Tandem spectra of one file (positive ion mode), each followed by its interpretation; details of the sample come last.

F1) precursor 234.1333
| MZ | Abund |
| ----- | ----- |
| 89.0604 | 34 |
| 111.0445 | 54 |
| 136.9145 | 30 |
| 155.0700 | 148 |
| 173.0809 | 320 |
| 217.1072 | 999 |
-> Composition C10H20NO5+; not identified further. Retention 7.2 min.
Assigned peaks: 217.1072 C10H17O5+ (loss of NH3); 173.0809 C8H13O4+ (loss of C2H7NO); 155.0700 C8H11O3+ (loss of C2H9NO2); 111.0445 C6H7O2+

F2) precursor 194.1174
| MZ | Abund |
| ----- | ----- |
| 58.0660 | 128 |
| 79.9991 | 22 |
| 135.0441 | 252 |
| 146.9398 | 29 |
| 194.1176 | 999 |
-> C11H16NO2+; most likely C11H15NO2 as [M+H]+. No structure assigned. Retention 7.3 min.
Structure candidates for C11H15NO2 [M+H]+, most likely first: 1,3-Benzodioxolylbutanamine, CCC(N)Cc1ccc2c(c1)OCO2 (0.37); 3-[[ethyl(methyl)amino]methyl]benzoic acid, CCN(C)Cc1cccc(C(=O)O)c1 (0.06); something else (0.57)
Assigned peaks: 194.1176 C11H16NO2+ (precursor); 135.0441 C8H7O2+ (loss of C3H9N); 58.0660 C3H8N+

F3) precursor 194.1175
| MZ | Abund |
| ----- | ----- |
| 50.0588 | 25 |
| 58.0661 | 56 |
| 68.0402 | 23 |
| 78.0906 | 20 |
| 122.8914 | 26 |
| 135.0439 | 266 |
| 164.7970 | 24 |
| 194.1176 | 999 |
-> C11H16NO2+; most likely C11H15NO2 as [M+H]+. No structure assigned. Retention 7.5 min.
Structure candidates for C11H15NO2 [M+H]+, most likely first: 1,3-Benzodioxolylbutanamine, CCC(N)Cc1ccc2c(c1)OCO2 (0.11); CNC(C)Cc1cccc(C(=O)O)c1 (in silico) (0.05); something else (0.84)
Assigned peaks: 194.1176 C11H16NO2+ (precursor); 135.0439 C8H7O2+ (loss of C3H9N); 58.0661 C3H8N+

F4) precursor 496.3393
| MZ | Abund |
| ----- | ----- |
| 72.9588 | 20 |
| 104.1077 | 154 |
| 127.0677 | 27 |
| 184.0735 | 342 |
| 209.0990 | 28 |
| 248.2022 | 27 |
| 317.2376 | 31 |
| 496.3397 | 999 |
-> [M+H]+ of LPC 16:0, C24H50NO7P (rule-based lipid annotation). The spectrum gives chain length, not branching or attachment site. Retention 7.3 min.
Assigned peaks: 496.3397 C24H51NO7P+ (precursor); 248.2022 C16H26NO+; 104.1077 C5H14NO+

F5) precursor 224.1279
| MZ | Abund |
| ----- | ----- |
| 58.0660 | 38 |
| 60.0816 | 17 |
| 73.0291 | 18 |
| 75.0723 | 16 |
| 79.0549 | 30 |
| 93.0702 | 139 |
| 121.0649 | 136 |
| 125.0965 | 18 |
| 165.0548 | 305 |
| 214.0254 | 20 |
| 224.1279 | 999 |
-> Composition C12H18NO3+; not identified further. Retention 7.4 min.
Assigned peaks: 224.1279 C12H18NO3+ (precursor); 165.0548 C9H9O3+ (loss of C3H9N); 125.0965 C8H13O+ (loss of C4H5NO2); 121.0649 C8H9O+; 93.0702 C7H9+; 79.0549 C6H7+; 73.0291 C3H5O2+; 60.0816 C3H10N+; 58.0660 C3H8N+

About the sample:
Sample origin: Mus musculus
Instrument: Q Exactive
Sample metadata: extract: chloroform lipid extract, 3x diluted; method: reverse phase LC, Q Exactive, positive mode; genotype: wild type; material: whole brain
Dataset: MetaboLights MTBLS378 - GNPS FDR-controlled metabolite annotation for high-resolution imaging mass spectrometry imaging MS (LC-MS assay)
Tags: GNPS Metabolomics MetaboLights
